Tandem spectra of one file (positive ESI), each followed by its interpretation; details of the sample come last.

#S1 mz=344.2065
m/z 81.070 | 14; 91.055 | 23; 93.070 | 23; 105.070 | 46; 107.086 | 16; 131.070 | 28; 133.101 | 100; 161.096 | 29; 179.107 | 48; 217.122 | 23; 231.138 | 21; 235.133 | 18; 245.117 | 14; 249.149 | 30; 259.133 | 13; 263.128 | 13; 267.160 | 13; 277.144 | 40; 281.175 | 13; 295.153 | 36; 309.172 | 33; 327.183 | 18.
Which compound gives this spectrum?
C17H30NO6+; most likely C17H26O6 as [M+NH4]+. No structure assigned. tR 8.3 min.
Assigned peaks: m/z 81.070 C6H9+ | m/z 91.055 C7H7+ | m/z 93.070 C7H9+ | m/z 105.070 C8H9+ | m/z 107.086 C8H11+ | m/z 131.070 C6H11O3+ | m/z 133.101 C10H13+ | m/z 161.096 C11H13O+ loss of C6H17NO5 | m/z 179.107 C11H15O2+ loss of C6H15NO4 | m/z 217.122 C14H17O2+ loss of C3H13NO4 | m/z 231.138 C15H19O2+ loss of C2H11NO4 | m/z 235.133 C14H19O3+ loss of C3H11NO3 | m/z 245.117 C15H17O3+ loss of C2H13NO3 | m/z 249.149 C15H21O3+ loss of C2H9NO3 | m/z 259.133 C16H19O3+ loss of CH11NO3 | m/z 263.128 C15H19O4+ loss of C2H11NO2 | m/z 267.160 C15H23O4+ loss of C2H7NO2 | m/z 277.144 C16H21O4+ loss of CH9NO2 | m/z 281.175 C16H25O4+ loss of CH5NO2 | m/z 295.153 C16H23O5+ loss of CH7NO

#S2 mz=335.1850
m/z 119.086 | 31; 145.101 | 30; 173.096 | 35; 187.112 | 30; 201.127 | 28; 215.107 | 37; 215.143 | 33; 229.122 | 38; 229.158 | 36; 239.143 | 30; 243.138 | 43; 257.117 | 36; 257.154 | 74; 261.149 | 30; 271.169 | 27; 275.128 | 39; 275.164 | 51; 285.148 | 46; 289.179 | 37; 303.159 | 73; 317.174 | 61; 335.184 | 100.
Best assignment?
The ion is C19H27O5+. tR 8.3 min.
Assigned peaks: m/z 119.086 C9H11+ | m/z 145.101 C11H13+ loss of C8H14O5 | m/z 173.096 C12H13O+ loss of C7H14O4 | m/z 187.112 C13H15O+ loss of C6H12O4 | m/z 201.127 C14H17O+ loss of C5H10O4 | m/z 215.107 C14H15O2+ loss of C5H12O3 | m/z 215.143 C15H19O+ loss of C4H8O4 | m/z 229.122 C15H17O2+ loss of C4H10O3 | m/z 229.158 C16H21O+ loss of C3H6O4 | m/z 239.143 C17H19O+ loss of C2H8O4 | m/z 243.138 C16H19O2+ loss of C3H8O3 | m/z 257.117 C16H17O3+ loss of C3H10O2 | m/z 257.154 C17H21O2+ loss of C2H6O3 | m/z 261.149 C16H21O3+ loss of C3H6O2 | m/z 271.169 C18H23O2+ loss of CH2O2 + H2O | m/z 275.128 C16H19O4+ loss of C3H8O | m/z 275.164 C17H23O3+ loss of C2H4O2 | m/z 285.148 C18H21O3+ loss of CH6O2 | m/z 289.179 C18H25O3+ loss of CH2O2 | m/z 303.159 C18H23O4+ loss of CH4O | m/z 317.174 C19H25O4+ loss of H2O | m/z 335.184 C19H27O5+ (precursor)

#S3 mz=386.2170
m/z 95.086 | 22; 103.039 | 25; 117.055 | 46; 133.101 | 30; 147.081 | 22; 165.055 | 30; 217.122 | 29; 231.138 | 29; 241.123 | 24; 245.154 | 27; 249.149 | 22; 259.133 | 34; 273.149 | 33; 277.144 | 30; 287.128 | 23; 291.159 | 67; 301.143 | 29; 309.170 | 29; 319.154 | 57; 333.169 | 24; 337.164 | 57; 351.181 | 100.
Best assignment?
C19H32NO7+; most likely C19H28O7 as [M+NH4]+. No structure assigned. tR 8.3 min.
Assigned peaks: m/z 95.086 C7H11+ | m/z 103.039 C4H7O3+ | m/z 117.055 C5H9O3+ | m/z 133.101 C10H13+ | m/z 147.081 C10H11O+ | m/z 165.055 C9H9O3+ | m/z 241.123 C16H17O2+ loss of C3H15NO5 | m/z 245.154 C16H21O2+ loss of C3H11NO5 | m/z 249.149 C15H21O3+ loss of C4H11NO4 | m/z 259.133 C16H19O3+ loss of C3H13NO4 | m/z 273.149 C17H21O3+ loss of C2H11NO4 | m/z 277.144 C16H21O4+ loss of C3H11NO3 | m/z 287.128 C17H19O4+ loss of C2H13NO3 | m/z 291.159 C17H23O4+ loss of C2H9NO3 | m/z 301.143 C18H21O4+ loss of CH11NO3 | m/z 309.170 C17H25O5+ loss of C2H7NO2 | m/z 319.154 C18H23O5+ loss of CH9NO2 | m/z 333.169 C19H25O5+ loss of 2 H2O + NH3 | m/z 337.164 C18H25O6+ loss of CH7NO | m/z 351.181 C19H27O6+ loss of H2O + NH3

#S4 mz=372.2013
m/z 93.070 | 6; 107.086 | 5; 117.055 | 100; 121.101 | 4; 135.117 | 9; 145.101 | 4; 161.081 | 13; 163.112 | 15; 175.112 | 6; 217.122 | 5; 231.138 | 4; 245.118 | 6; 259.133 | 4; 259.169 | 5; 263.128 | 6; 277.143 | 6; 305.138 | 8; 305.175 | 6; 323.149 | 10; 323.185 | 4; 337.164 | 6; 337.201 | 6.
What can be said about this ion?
Ion formula probably C18H30NO7+. tR 8.3 min.
Assigned peaks: m/z 93.070 C7H9+ | m/z 107.086 C8H11+ | m/z 117.055 C5H9O3+ | m/z 135.117 C10H15+ | m/z 161.081 C7H13O4+ | m/z 163.112 C11H15O+ | m/z 175.112 C12H15O+ loss of C6H15NO6 | m/z 231.138 C15H19O2+ loss of C3H11NO5 | m/z 245.118 C15H17O3+ loss of C3H13NO4 | m/z 259.133 C16H19O3+ loss of C2H11NO4 | m/z 259.169 C17H23O2+ loss of CH7NO5 | m/z 263.128 C15H19O4+ loss of C3H11NO3 | m/z 277.143 C16H21O4+ loss of C2H9NO3 | m/z 305.138 C17H21O5+ loss of CH9NO2 | m/z 323.149 C17H23O6+ loss of CH7NO

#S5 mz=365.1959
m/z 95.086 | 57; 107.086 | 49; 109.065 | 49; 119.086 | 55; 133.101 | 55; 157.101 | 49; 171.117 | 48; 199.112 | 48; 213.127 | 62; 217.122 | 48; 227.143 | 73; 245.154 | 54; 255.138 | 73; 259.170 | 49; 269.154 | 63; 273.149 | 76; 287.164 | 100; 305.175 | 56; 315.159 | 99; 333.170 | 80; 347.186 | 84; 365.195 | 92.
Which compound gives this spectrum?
C20H29O6+; most likely C20H28O6 as [M+H]+. No structure assigned. tR 8.4 min.
Assigned peaks: m/z 95.086 C7H11+ | m/z 107.086 C8H11+ | m/z 109.065 C7H9O+ | m/z 119.086 C9H11+ | m/z 133.101 C10H13+ | m/z 157.101 C12H13+ | m/z 171.117 C13H15+ loss of C7H14O6 | m/z 199.112 C14H15O+ loss of C6H14O5 | m/z 213.127 C15H17O+ loss of C5H12O5 | m/z 217.122 C14H17O2+ loss of C6H12O4 | m/z 227.143 C16H19O+ loss of C4H10O5 | m/z 245.154 C16H21O2+ loss of C4H8O4 | m/z 255.138 C17H19O2+ loss of C3H10O4 | m/z 259.170 C17H23O2+ loss of C3H6O4 | m/z 269.154 C18H21O2+ loss of C2H8O4 | m/z 273.149 C17H21O3+ loss of C3H8O3 | m/z 287.164 C18H23O3+ loss of C2H6O3 | m/z 305.175 C18H25O4+ loss of C2H4O2 | m/z 315.159 C19H23O4+ loss of CH6O2 | m/z 333.170 C19H25O5+ loss of CH4O | m/z 347.186 C20H27O5+ loss of H2O | m/z 365.195 C20H29O6+ (precursor)

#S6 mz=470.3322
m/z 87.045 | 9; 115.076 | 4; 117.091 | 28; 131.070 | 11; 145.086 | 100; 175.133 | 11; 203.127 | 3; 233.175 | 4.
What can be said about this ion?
C22H48NO9+; most likely C22H44O9 as [M+NH4]+. No structure assigned. tR 8.4 min.
Assigned peaks: m/z 87.045 C4H7O2+ | m/z 117.091 C6H13O2+ | m/z 131.070 C6H11O3+ | m/z 145.086 C7H13O3+ | m/z 175.133 C9H19O3+ | m/z 233.175 C12H25O4+

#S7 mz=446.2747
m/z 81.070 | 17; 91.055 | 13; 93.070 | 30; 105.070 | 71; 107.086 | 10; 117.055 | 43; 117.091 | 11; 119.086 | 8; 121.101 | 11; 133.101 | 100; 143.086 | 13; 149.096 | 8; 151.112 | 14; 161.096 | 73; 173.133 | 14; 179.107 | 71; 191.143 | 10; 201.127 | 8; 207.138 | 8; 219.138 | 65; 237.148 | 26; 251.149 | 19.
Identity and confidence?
The ion is C22H40NO8+. tR 8.4 min.
Assigned peaks: m/z 81.070 C6H9+ | m/z 91.055 C7H7+ | m/z 93.070 C7H9+ | m/z 105.070 C8H9+ | m/z 107.086 C8H11+ | m/z 117.055 C5H9O3+ | m/z 117.091 C6H13O2+ | m/z 119.086 C9H11+ | m/z 121.101 C9H13+ | m/z 133.101 C10H13+ | m/z 143.086 C11H11+ | m/z 149.096 C10H13O+ | m/z 151.112 C10H15O+ | m/z 161.096 C11H13O+ | m/z 173.133 C13H17+ | m/z 179.107 C11H15O2+ | m/z 191.143 C13H19O+ | m/z 201.127 C14H17O+ | m/z 207.138 C13H19O2+ | m/z 219.138 C14H19O2+ | m/z 237.148 C14H21O3+ | m/z 251.149 C11H23O6+ loss of C11H17NO2

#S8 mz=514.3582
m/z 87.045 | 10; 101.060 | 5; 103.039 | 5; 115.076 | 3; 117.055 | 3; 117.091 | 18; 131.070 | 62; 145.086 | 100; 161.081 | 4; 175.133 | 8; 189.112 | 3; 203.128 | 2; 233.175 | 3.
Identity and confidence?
C24H52NO10+; most likely C24H48O10 as [M+NH4]+. No structure assigned. tR 8.4 min.
Assigned peaks: m/z 87.045 C4H7O2+ | m/z 101.060 C5H9O2+ | m/z 103.039 C4H7O3+ | m/z 117.091 C6H13O2+ | m/z 131.070 C6H11O3+ | m/z 145.086 C7H13O3+ | m/z 161.081 C7H13O4+ | m/z 175.133 C9H19O3+

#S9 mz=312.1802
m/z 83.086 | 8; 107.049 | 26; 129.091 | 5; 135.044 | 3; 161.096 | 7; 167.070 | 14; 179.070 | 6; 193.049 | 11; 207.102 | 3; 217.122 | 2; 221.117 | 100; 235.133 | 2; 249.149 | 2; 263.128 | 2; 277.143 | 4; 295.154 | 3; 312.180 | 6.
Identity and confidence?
The ion is C16H26NO5+. Likely class: Benzene and substituted derivatives. tR 8.4 min.
Assigned peaks: m/z 83.086 C6H11+ | m/z 107.049 C7H7O+ | m/z 129.091 C7H13O2+ loss of C9H13NO3 | m/z 161.096 C11H13O+ loss of C5H13NO4 | m/z 167.070 C9H11O3+ loss of C7H15NO2 | m/z 179.070 C10H11O3+ loss of C6H15NO2 | m/z 221.117 C13H17O3+ loss of C3H9NO2 | m/z 277.143 C16H21O4+ loss of H2O + NH3 | m/z 312.180 C16H26NO5+ (precursor)

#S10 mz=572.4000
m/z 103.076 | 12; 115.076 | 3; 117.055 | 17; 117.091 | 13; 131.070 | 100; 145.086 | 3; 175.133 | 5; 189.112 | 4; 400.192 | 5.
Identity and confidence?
C27H58NO11+; most likely C27H54O11 as [M+NH4]+. No structure assigned. Likely class: Organooxygen compounds. tR 8.5 min.
Assigned peaks: m/z 103.076 C5H11O2+ | m/z 117.055 C5H9O3+ | m/z 117.091 C6H13O2+ | m/z 131.070 C6H11O3+ | m/z 175.133 C9H19O3+ | m/z 189.112 C9H17O4+
Structure candidates for C27H54O11 [M+NH4]+, most likely first: CC(O)COC(C)COC(C)COC(C)COC(C)COC(C)COC(C)COC(C)COC(C)C(=O)O (in silico) 0.21 | CC(O)COC(C)COC(C)COC(C)C(=O)OC(C)COC(C)COC(C)COC(C)COC(C)CO 0.06 | CC(O)COC(C)COC(C)COC(C)COC(C)COC(C)COC(C)COC(C)COCCC(=O)O 0.04 | none of these 0.69

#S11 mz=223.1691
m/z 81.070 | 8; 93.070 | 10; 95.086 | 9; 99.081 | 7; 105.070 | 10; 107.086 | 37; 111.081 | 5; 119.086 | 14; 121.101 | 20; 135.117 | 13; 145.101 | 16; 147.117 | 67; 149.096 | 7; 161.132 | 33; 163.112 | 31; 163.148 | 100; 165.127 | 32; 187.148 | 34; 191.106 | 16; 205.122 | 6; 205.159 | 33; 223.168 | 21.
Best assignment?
The ion is C14H23O2+. tR 8.5 min.
Assigned peaks: m/z 81.070 C6H9+ loss of C8H14O2 | m/z 93.070 C7H9+ loss of C7H14O2 | m/z 95.086 C7H11+ loss of C7H12O2 | m/z 99.081 C6H11O+ loss of C8H12O | m/z 105.070 C8H9+ loss of C6H14O2 | m/z 107.086 C8H11+ loss of C6H12O2 | m/z 111.081 C7H11O+ loss of C7H12O | m/z 119.086 C9H11+ loss of C5H12O2 | m/z 121.101 C9H13+ loss of C5H10O2 | m/z 135.117 C10H15+ loss of C4H8O2 | m/z 145.101 C11H13+ loss of C3H10O2 | m/z 147.117 C11H15+ loss of C3H8O2 | m/z 149.096 C10H13O+ loss of C4H10O | m/z 161.132 C12H17+ loss of C2H6O2 | m/z 163.112 C11H15O+ loss of C3H8O | m/z 163.148 C12H19+ loss of C2H4O2 | m/z 165.127 C11H17O+ loss of C3H6O | m/z 187.148 C14H19+ loss of 2 H2O | m/z 205.159 C14H21O+ loss of H2O | m/z 223.168 C14H23O2+ (precursor)

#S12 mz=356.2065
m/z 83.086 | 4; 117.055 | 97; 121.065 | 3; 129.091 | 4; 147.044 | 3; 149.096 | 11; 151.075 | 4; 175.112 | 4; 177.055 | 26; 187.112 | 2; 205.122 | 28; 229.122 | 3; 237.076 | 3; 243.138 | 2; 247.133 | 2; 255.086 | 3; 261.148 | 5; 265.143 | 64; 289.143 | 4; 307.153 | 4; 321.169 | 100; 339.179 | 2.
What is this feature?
The ion is C18H30NO6+. tR 8.5 min.
Assigned peaks: m/z 117.055 C5H9O3+ | m/z 149.096 C10H13O+ | m/z 151.075 C9H11O2+ | m/z 175.112 C12H15O+ loss of C6H15NO5 | m/z 177.055 C10H9O3+ loss of C8H21NO3 | m/z 205.122 C13H17O2+ loss of C5H13NO4 | m/z 261.148 C16H21O3+ loss of C2H9NO3 | m/z 265.143 C15H21O4+ loss of C3H9NO2 | m/z 321.169 C18H25O5+ loss of H2O + NH3

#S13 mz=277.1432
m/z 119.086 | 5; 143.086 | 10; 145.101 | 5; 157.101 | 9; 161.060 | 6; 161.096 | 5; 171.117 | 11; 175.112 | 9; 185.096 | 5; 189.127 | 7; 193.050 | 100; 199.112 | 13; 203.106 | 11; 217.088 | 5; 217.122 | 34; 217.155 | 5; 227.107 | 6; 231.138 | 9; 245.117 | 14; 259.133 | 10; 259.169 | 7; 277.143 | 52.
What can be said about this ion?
The ion is C16H21O4+. tR 8.5 min.
Assigned peaks: m/z 119.086 C9H11+ loss of C7H10O4 | m/z 143.086 C11H11+ loss of C5H10O4 | m/z 145.101 C11H13+ loss of C5H8O4 | m/z 157.101 C12H13+ loss of C4H8O4 | m/z 161.060 C10H9O2+ loss of C6H12O2 | m/z 161.096 C11H13O+ loss of C5H8O3 | m/z 171.117 C13H15+ loss of C3H6O4 | m/z 175.112 C12H15O+ loss of C4H6O3 | m/z 185.096 C13H13O+ loss of C3H8O3 | m/z 189.127 C13H17O+ loss of C3H4O3 | m/z 193.050 C10H9O4+ loss of C6H12 | m/z 199.112 C14H15O+ loss of C2H6O3 | m/z 203.106 C13H15O2+ loss of C3H6O2 | m/z 217.122 C14H17O2+ loss of C2H4O2 | m/z 227.107 C15H15O2+ loss of CH6O2 | m/z 231.138 C15H19O2+ loss of CH2O2 | m/z 245.117 C15H17O3+ loss of CH4O | m/z 259.133 C16H19O3+ loss of H2O | m/z 277.143 C16H21O4+ (precursor)

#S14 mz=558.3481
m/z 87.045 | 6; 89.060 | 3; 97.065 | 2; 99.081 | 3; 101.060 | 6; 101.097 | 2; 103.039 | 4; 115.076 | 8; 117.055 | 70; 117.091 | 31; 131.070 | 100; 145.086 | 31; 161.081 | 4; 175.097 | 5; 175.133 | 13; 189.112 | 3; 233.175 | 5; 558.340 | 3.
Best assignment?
C25H52NO12+; most likely C25H48O12 as [M+NH4]+. No structure assigned. tR 8.6 min.
Assigned peaks: m/z 87.045 C4H7O2+ | m/z 101.060 C5H9O2+ | m/z 115.076 C6H11O2+ | m/z 117.055 C5H9O3+ | m/z 117.091 C6H13O2+ | m/z 131.070 C6H11O3+ | m/z 145.086 C7H13O3+ | m/z 175.097 C8H15O4+ | m/z 175.133 C9H19O3+ | m/z 233.175 C12H25O4+

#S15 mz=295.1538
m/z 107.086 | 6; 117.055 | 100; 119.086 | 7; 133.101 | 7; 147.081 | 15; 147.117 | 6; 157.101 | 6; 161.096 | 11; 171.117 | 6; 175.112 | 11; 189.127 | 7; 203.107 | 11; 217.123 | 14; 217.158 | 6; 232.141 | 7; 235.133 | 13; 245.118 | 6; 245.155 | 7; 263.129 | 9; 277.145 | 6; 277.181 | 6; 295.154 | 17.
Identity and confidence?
The ion is C16H23O5+. tR 8.7 min.
Assigned peaks: m/z 107.086 C8H11+ loss of C8H12O5 | m/z 117.055 C5H9O3+ loss of C11H14O2 | m/z 119.086 C9H11+ loss of C7H12O5 | m/z 133.101 C10H13+ loss of C6H10O5 | m/z 147.081 C10H11O+ loss of C6H12O4 | m/z 147.117 C11H15+ loss of C5H8O5 | m/z 157.101 C12H13+ loss of C4H10O5 | m/z 161.096 C11H13O+ loss of C5H10O4 | m/z 171.117 C13H15+ loss of C3H8O5 | m/z 175.112 C12H15O+ loss of C4H8O4 | m/z 189.127 C13H17O+ loss of C3H6O4 | m/z 203.107 C13H15O2+ loss of C3H8O3 | m/z 217.123 C14H17O2+ loss of C2H6O3 | m/z 235.133 C14H19O3+ loss of C2H4O2 | m/z 245.118 C15H17O3+ loss of CH6O2 | m/z 295.154 C16H23O5+ (precursor)

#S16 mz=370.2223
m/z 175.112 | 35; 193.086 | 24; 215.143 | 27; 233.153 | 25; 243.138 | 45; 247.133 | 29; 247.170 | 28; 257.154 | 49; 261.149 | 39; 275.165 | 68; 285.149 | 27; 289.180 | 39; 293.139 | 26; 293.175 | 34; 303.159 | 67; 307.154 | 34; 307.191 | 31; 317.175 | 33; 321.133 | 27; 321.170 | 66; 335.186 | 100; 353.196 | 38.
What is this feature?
C19H32NO6+; most likely C19H28O6 as [M+NH4]+. No structure assigned. tR 8.7 min.
Assigned peaks: m/z 175.112 C12H15O+ loss of C7H17NO5 | m/z 193.086 C11H13O3+ loss of C8H19NO3 | m/z 233.153 C15H21O2+ loss of C4H11NO4 | m/z 243.138 C16H19O2+ loss of C3H13NO4 | m/z 247.170 C16H23O2+ loss of C3H9NO4 | m/z 257.154 C17H21O2+ loss of C2H11NO4 | m/z 261.149 C16H21O3+ loss of C3H11NO3 | m/z 275.165 C17H23O3+ loss of C2H9NO3 | m/z 285.149 C18H21O3+ loss of CH11NO3 | m/z 289.180 C18H25O3+ loss of CH7NO3 | m/z 293.139 C16H21O5+ loss of C3H11NO | m/z 293.175 C17H25O4+ loss of C2H7NO2 | m/z 303.159 C18H23O4+ loss of CH9NO2 | m/z 307.154 C17H23O5+ loss of C2H9NO | m/z 307.191 C18H27O4+ loss of CH5NO2 | m/z 317.175 C19H25O4+ loss of 2 H2O + NH3 | m/z 321.170 C18H25O5+ loss of CH7NO | m/z 335.186 C19H27O5+ loss of H2O + NH3 | m/z 353.196 C19H29O6+ loss of NH3

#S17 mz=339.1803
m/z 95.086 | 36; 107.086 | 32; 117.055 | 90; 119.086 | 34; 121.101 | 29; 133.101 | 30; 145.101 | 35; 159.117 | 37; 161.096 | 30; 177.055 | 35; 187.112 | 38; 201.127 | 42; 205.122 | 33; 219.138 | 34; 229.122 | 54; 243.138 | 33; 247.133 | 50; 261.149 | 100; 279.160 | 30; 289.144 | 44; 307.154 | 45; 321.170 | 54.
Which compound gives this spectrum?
The ion is C18H27O6+. tR 8.7 min.
Assigned peaks: m/z 95.086 C7H11+ | m/z 107.086 C8H11+ | m/z 117.055 C5H9O3+ | m/z 119.086 C9H11+ | m/z 121.101 C9H13+ | m/z 133.101 C10H13+ | m/z 145.101 C11H13+ loss of C7H14O6 | m/z 159.117 C12H15+ loss of C6H12O6 | m/z 161.096 C11H13O+ loss of C7H14O5 | m/z 177.055 C10H9O3+ loss of C8H18O3 | m/z 187.112 C13H15O+ loss of C5H12O5 | m/z 201.127 C14H17O+ loss of C4H10O5 | m/z 205.122 C13H17O2+ loss of C5H10O4 | m/z 219.138 C14H19O2+ loss of C4H8O4 | m/z 229.122 C15H17O2+ loss of C3H10O4 | m/z 243.138 C16H19O2+ loss of C2H8O4 | m/z 247.133 C15H19O3+ loss of C3H8O3 | m/z 261.149 C16H21O3+ loss of C2H6O3 | m/z 279.160 C16H23O4+ loss of C2H4O2 | m/z 289.144 C17H21O4+ loss of CH6O2 | m/z 307.154 C17H23O5+ loss of CH4O | m/z 321.170 C18H25O5+ loss of H2O

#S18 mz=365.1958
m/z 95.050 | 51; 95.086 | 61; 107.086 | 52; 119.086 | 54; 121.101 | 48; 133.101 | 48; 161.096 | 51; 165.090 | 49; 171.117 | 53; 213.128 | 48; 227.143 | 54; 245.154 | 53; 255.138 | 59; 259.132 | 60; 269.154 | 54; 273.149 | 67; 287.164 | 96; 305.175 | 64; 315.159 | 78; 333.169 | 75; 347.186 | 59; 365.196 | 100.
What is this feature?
The ion is C20H29O6+. tR 8.8 min.
Assigned peaks: m/z 95.050 C6H7O+ | m/z 95.086 C7H11+ | m/z 107.086 C8H11+ | m/z 119.086 C9H11+ | m/z 121.101 C9H13+ | m/z 133.101 C10H13+ | m/z 161.096 C11H13O+ | m/z 171.117 C13H15+ loss of C7H14O6 | m/z 213.128 C15H17O+ loss of C5H12O5 | m/z 227.143 C16H19O+ loss of C4H10O5 | m/z 245.154 C16H21O2+ loss of C4H8O4 | m/z 255.138 C17H19O2+ loss of C3H10O4 | m/z 259.132 C16H19O3+ loss of C4H10O3 | m/z 269.154 C18H21O2+ loss of C2H8O4 | m/z 273.149 C17H21O3+ loss of C3H8O3 | m/z 287.164 C18H23O3+ loss of C2H6O3 | m/z 305.175 C18H25O4+ loss of C2H4O2 | m/z 315.159 C19H23O4+ loss of CH6O2 | m/z 347.186 C20H27O5+ loss of H2O | m/z 365.196 C20H29O6+ (precursor)

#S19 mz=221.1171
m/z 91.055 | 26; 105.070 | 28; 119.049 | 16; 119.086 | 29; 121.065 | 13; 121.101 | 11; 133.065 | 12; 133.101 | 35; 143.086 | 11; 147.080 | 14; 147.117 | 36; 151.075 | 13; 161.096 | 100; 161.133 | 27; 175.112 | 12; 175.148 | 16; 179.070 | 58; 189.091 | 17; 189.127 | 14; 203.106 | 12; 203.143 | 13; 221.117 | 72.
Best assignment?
Level 3: related to the [M+H]+ ion of Eremofortin B, CC(C)=C1CC2(C)C(=CC1=O)C1OC1C(O)C2C, with -C2H4 (-28.0313 Da). That gives C13H16O3 ([M+H]+). Treat the relationship as a lead only. tR 8.8 min.
Assigned peaks: m/z 91.055 C7H7+ loss of C6H10O3 | m/z 105.070 C8H9+ loss of C5H8O3 | m/z 119.049 C8H7O+ loss of C5H10O2 | m/z 119.086 C9H11+ loss of C4H6O3 | m/z 121.065 C8H9O+ loss of C5H8O2 | m/z 121.101 C9H13+ loss of C4H4O3 | m/z 133.065 C9H9O+ loss of C4H8O2 | m/z 133.101 C10H13+ loss of C3H4O3 | m/z 143.086 C11H11+ loss of C2H6O3 | m/z 147.080 C10H11O+ loss of C3H6O2 | m/z 147.117 C11H15+ loss of C2H2O3 | m/z 151.075 C9H11O2+ loss of C4H6O | m/z 161.096 C11H13O+ loss of C2H4O2 | m/z 175.112 C12H15O+ loss of CH2O2 | m/z 221.117 C13H17O3+ (precursor)

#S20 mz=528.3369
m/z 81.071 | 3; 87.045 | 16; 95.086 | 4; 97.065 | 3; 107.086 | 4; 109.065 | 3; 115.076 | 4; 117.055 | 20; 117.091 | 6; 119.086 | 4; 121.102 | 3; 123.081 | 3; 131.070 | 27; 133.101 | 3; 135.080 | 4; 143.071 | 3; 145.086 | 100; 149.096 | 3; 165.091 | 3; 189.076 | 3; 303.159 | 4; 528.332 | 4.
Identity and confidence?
C24H50NO11+; most likely C24H46O11 as [M+NH4]+. No structure assigned. tR 8.8 min.
Assigned peaks: m/z 87.045 C4H7O2+ | m/z 115.076 C6H11O2+ | m/z 117.055 C5H9O3+ | m/z 117.091 C6H13O2+ | m/z 131.070 C6H11O3+ | m/z 145.086 C7H13O3+
Structure candidates for C24H46O11 [M+NH4]+, most likely first: C=CCOCCOCCOCCOCCOCCOCCOCCOCCOCCC(=O)OCC 0.12 | CCOC(=O)CCOCCOCCOCCOCCOCCOCCOCCOC1CCCCO1 0.12 | none of these 0.76

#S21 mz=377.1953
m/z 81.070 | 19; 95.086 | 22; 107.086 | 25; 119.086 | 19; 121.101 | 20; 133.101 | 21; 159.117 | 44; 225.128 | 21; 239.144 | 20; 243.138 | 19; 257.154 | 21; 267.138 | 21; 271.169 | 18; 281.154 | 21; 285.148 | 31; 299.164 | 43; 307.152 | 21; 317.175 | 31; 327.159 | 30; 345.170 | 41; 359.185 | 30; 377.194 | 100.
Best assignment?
The ion is C21H29O6+. Likely class: Prenol lipids. tR 8.9 min.
Assigned peaks: m/z 81.070 C6H9+ | m/z 95.086 C7H11+ | m/z 107.086 C8H11+ | m/z 119.086 C9H11+ | m/z 121.101 C9H13+ | m/z 133.101 C10H13+ | m/z 159.117 C12H15+ | m/z 225.128 C16H17O+ loss of C5H12O5 | m/z 239.144 C17H19O+ loss of C4H10O5 | m/z 243.138 C16H19O2+ loss of C5H10O4 | m/z 257.154 C17H21O2+ loss of C4H8O4 | m/z 267.138 C18H19O2+ loss of C3H10O4 | m/z 271.169 C18H23O2+ loss of C3H6O4 | m/z 281.154 C19H21O2+ loss of C2H8O4 | m/z 285.148 C18H21O3+ loss of C3H8O3 | m/z 299.164 C19H23O3+ loss of C2H6O3 | m/z 317.175 C19H25O4+ loss of C2H4O2 | m/z 327.159 C20H23O4+ loss of CH6O2 | m/z 345.170 C20H25O5+ loss of CH4O | m/z 377.194 C21H29O6+ (precursor)

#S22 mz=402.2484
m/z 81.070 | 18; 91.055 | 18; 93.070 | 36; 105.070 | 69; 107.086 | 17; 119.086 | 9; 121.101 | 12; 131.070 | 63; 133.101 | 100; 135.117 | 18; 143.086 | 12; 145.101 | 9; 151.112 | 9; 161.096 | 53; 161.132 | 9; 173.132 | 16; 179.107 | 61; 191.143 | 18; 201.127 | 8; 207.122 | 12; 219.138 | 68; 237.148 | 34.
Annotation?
C20H36NO7+; most likely C20H32O7 as [M+NH4]+. No structure assigned. tR 8.9 min.
Assigned peaks: m/z 81.070 C6H9+ | m/z 91.055 C7H7+ | m/z 93.070 C7H9+ | m/z 105.070 C8H9+ | m/z 107.086 C8H11+ | m/z 119.086 C9H11+ | m/z 121.101 C9H13+ | m/z 131.070 C6H11O3+ | m/z 133.101 C10H13+ | m/z 135.117 C10H15+ | m/z 143.086 C11H11+ | m/z 145.101 C11H13+ | m/z 151.112 C10H15O+ | m/z 161.096 C11H13O+ | m/z 161.132 C12H17+ | m/z 173.132 C13H17+ | m/z 179.107 C11H15O2+ | m/z 191.143 C13H19O+ | m/z 201.127 C14H17O+ | m/z 207.122 C9H19O5+ loss of C11H17NO2 | m/z 219.138 C14H19O2+ loss of C6H17NO5 | m/z 237.148 C14H21O3+ loss of C6H15NO4

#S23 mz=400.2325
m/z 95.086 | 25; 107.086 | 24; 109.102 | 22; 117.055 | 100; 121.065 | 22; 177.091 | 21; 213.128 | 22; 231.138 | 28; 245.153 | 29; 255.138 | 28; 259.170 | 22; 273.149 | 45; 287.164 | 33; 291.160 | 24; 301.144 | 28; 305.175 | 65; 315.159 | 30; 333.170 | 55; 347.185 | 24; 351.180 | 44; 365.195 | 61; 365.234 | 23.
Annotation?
C20H34NO7+; most likely C20H30O7 as [M+NH4]+. No structure assigned. tR 8.9 min.
Assigned peaks: m/z 95.086 C7H11+ | m/z 107.086 C8H11+ | m/z 109.102 C8H13+ | m/z 117.055 C5H9O3+ | m/z 121.065 C8H9O+ | m/z 177.091 C11H13O2+ | m/z 213.128 C15H17O+ loss of C5H17NO6 | m/z 255.138 C17H19O2+ loss of C3H15NO5 | m/z 259.170 C17H23O2+ loss of C3H11NO5 | m/z 273.149 C17H21O3+ loss of C3H13NO4 | m/z 287.164 C18H23O3+ loss of C2H11NO4 | m/z 291.160 C17H23O4+ loss of C3H11NO3 | m/z 301.144 C18H21O4+ loss of C2H13NO3 | m/z 305.175 C18H25O4+ loss of C2H9NO3 | m/z 315.159 C19H23O4+ loss of CH11NO3 | m/z 333.170 C19H25O5+ loss of CH9NO2 | m/z 347.185 C20H27O5+ loss of 2 H2O + NH3 | m/z 351.180 C19H27O6+ loss of CH7NO | m/z 365.195 C20H29O6+ loss of H2O + NH3

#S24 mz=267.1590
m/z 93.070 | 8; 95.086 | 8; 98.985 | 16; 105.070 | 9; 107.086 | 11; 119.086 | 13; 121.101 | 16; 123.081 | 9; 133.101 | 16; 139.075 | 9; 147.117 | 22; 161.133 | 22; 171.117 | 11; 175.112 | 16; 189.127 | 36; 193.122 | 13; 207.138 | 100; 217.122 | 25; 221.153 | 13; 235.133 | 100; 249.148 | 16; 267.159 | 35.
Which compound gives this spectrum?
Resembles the [M+H]+ spectrum of Methyl jasmonate (CCC=CCC1C(=O)CCC1CC(=O)OC, m/z 225.1485); the precursor differs by +C2H2O. Formula C15H22O4, [M+H]+. Treat the relationship as a lead only. tR 8.9 min.
Assigned peaks: m/z 93.070 C7H9+ loss of C8H14O4 | m/z 95.086 C7H11+ loss of C8H12O4 | m/z 105.070 C8H9+ loss of C7H14O4 | m/z 107.086 C8H11+ loss of C7H12O4 | m/z 119.086 C9H11+ loss of C6H12O4 | m/z 121.101 C9H13+ loss of C6H10O4 | m/z 123.081 C8H11O+ loss of C7H12O3 | m/z 133.101 C10H13+ loss of C5H10O4 | m/z 139.075 C8H11O2+ loss of C7H12O2 | m/z 147.117 C11H15+ loss of C4H8O4 | m/z 161.133 C12H17+ loss of C3H6O4 | m/z 175.112 C12H15O+ loss of C3H8O3 | m/z 189.127 C13H17O+ loss of C2H6O3 | m/z 193.122 C12H17O2+ loss of C3H6O2 | m/z 207.138 C13H19O2+ loss of C2H4O2 | m/z 217.122 C14H17O2+ loss of CH6O2 | m/z 235.133 C14H19O3+ loss of CH4O | m/z 249.148 C15H21O3+ loss of H2O | m/z 267.159 C15H23O4+ (precursor)

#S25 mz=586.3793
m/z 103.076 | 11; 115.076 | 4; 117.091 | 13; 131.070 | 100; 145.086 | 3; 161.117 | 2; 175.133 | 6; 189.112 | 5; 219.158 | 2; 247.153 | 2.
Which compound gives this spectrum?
C27H56NO12+; most likely C27H52O12 as [M+NH4]+. No structure assigned. Likely class: Carboxylic acids and derivatives. tR 8.9 min.
Assigned peaks: m/z 103.076 C5H11O2+ | m/z 117.091 C6H13O2+ | m/z 131.070 C6H11O3+ | m/z 175.133 C9H19O3+ | m/z 189.112 C9H17O4+

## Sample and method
Source given for the study: environmental samples
Instrument: Q Exactive
Preparation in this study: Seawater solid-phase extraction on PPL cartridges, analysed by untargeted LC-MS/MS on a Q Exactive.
Extract: PPL solid-phase extraction
Material: coastal sea water DOM
Title: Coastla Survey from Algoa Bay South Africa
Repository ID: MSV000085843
